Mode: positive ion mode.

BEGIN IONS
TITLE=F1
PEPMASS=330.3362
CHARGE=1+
57.069 12 C4H9+
70.066 27 C4H8N+
71.088 8
85.103 8
88.075 63 C4H10NO+
102.095 13
106.086 67 C4H12NO2+
286.305 11
312.324 84 C20H42NO+ loss of H2O
330.338 999 C20H44NO2+ precursor
END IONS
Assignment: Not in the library, but it fragments like Lauryldiethanolamine (CCCCCCCCCCCCN(CCO)CCO) offset by +56.0626 = +C4H8. Formula C20H43NO2, [M+H]+. Suggests C4H8 more (longer chain). The link is tentative. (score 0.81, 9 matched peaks). tR 0.6 min.

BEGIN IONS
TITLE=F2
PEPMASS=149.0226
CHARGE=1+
65.039 999 C5H5+ loss of C3O3
77.043 400
93.034 599 C6H5O+ loss of C2O2
121.021 200
121.043 400
END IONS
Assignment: Ion formula C8H5O3+; adduct and structure open. Estimated probability 1.00. tR 0.7 min.

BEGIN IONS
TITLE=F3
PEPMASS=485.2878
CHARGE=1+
91.051 69
105.070 34 C8H9+
133.100 999 C10H13+
147.079 19
149.093 12
END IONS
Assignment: Level 3: C29H40O6 | [M+H]+ | CCCc1ccc(C2OC(C(O)CO)C3OC(c4ccc(CCC)cc4)OC(CCC)C3O2)cc1 or isomer. Compound class: Benzene and substituted derivatives. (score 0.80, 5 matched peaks). tR 0.5 min.

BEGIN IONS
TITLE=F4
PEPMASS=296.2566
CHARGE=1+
43.054 185 C3H7+
55.016 157
55.052 273
57.070 999 C4H9+
59.047 180
67.052 649
69.071 713 C5H9+
71.086 500 C5H11+
79.051 323
81.068 928
83.086 328 C6H11+
93.069 466 C7H9+
95.085 905 C7H11+
97.061 184
97.097 171
107.086 500 C8H11+
109.104 666
121.101 465 C9H13+
135.120 342
137.095 155 C9H13O+
145.102 157 C11H13+
153.128 214 C10H17O+
END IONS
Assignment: Ion formula C18H34NO2+; adduct and structure open. Estimated probability 1.00. tR 0.5 min.

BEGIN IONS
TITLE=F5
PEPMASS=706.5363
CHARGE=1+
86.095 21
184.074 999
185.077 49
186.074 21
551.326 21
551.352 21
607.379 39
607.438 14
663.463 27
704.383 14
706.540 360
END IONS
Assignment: Fragments are those of a phosphatidylcholine. Mass fits PC 30:0, C38H76NO8P, as [M+H]+. Only the total of carbons and double bonds is known. tR 0.7 min.

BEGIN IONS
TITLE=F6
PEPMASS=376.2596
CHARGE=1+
57.071 22 C4H9+
209.134 29
275.171 9
292.200 36 C16H26N3O2+ loss of C5H8O
293.186 57 C16H25N2O3+ loss of C5H9N
302.185 105 C17H24N3O2+ loss of C4H10O
358.249 14 C21H32N3O2+ loss of H2O
376.258 999 C21H34N3O3+ precursor
END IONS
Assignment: Ion formula C21H34N3O3+; adduct and structure open. Estimated probability 0.93. tR 0.5 min.

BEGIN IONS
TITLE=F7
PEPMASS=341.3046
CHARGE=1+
41.038 81 C3H5+
43.055 296 C3H7+
55.055 137 C4H7+
57.033 183 C3H5O+
57.070 999 C4H9+
67.055 198 C5H7+
69.069 218 C5H9+
71.086 857 C5H11+
81.071 316 C6H9+
83.085 213 C6H11+
85.100 602 C6H13+
89.061 89
95.085 406 C7H11+
97.099 179
99.116 48 C7H15+
103.080 42
109.101 236 C8H13+
111.118 76 C8H15+
123.115 66 C9H15+
137.131 51 C10H17+
285.276 49
341.307 297 C21H41O3+ precursor
END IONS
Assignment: Ion formula C21H41O3+; adduct and structure open. Class: Glycerolipids. Estimated probability 1.00. tR 0.5 min.

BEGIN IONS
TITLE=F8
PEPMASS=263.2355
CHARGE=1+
41.039 73 C3H5+
43.056 110
55.053 146
57.071 146 C4H9+
67.055 999 C5H7+
69.068 146
79.056 348
81.068 789
83.085 183 C6H11+
91.051 183
93.072 288
95.086 881 C7H11+
105.068 110 C8H9+
107.087 146
109.101 544 C8H13+
119.084 183 C9H11+
121.094 146
133.099 110
135.125 146
147.116 110 C11H15+
161.130 110
245.222 110
END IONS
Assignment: Ion formula C18H31O+; adduct and structure open. This ion alone may not settle the call. Estimated probability 0.98. tR 0.5 min.

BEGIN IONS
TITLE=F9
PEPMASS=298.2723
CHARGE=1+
41.040 165 C3H5+
43.052 195
55.059 239
57.069 998 C4H9+
67.052 547
69.071 582 C5H9+
71.084 790 C5H11+
79.055 165 C6H7+
81.068 912
83.085 531 C6H11+
85.100 307 C6H13+
93.068 206
95.085 999 C7H11+
97.102 374 C7H13+
107.082 165
109.099 292
111.118 132 C8H15+
119.089 185
121.105 165
136.064 250
147.116 165 C11H15+
257.267 395
END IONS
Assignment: Ion formula C18H36NO2+; adduct and structure open. Estimated probability 1.00. tR 0.5 min.

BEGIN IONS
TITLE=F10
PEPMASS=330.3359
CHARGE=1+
43.053 9
57.068 18
70.066 25 C4H8N+
71.085 15 C5H11+
88.076 73 C4H10NO+
102.095 21
106.085 51 C4H12NO2+
286.314 13
312.326 97 C20H42NO+ loss of H2O
330.335 999 C20H44NO2+ precursor
END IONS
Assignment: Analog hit: Lauryldiethanolamine | CCCCCCCCCCCCN(CCO)CCO | [M+H]+ | delta +56.0626 | +C4H8. Likely C20H43NO2, observed as [M+H]+. Most simply C4H8 more (longer chain), position undetermined. The scaffold is a hypothesis. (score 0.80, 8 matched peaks). tR 0.6 min.

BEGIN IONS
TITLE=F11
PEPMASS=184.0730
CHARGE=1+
43.041 48
44.053 48
45.030 72
56.046 24
60.080 131 C3H10N+
71.073 328
79.053 24
80.973 48 H2O3P+
84.044 48 C4H6NO+
84.078 24
86.096 809 C5H12N+ loss of H3PO4
96.058 24
98.980 565
101.953 48
104.106 97 C5H14NO+ loss of HPO3
105.066 24
125.000 999 C2H6O4P+ loss of C3H9N
134.057 24
166.055 48
166.076 24
184.074 48 C5H15NO4P+ precursor
END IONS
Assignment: Ion formula C5H15NO4P+; adduct and structure open. Possibly formed in the source. Estimated probability 1.00. tR 0.7 min.

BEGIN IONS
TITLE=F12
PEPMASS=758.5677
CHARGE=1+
184.072 870 C5H15NO4P+
732.559 13
758.569 999 C42H81NO8P+ precursor
END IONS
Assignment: C42H81NO8P+; most likely C42H80NO8P as [M+H]+. No structure assigned. Class: Glycerophospholipids. Estimated probability 0.92. tR 0.6 min.

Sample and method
Sample origin: Homo sapiens
Acquired on: ABI Sciex 6600 TripleTOF
Genotype: wild type
Strain: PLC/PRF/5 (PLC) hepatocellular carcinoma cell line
Material: Cultured cells
This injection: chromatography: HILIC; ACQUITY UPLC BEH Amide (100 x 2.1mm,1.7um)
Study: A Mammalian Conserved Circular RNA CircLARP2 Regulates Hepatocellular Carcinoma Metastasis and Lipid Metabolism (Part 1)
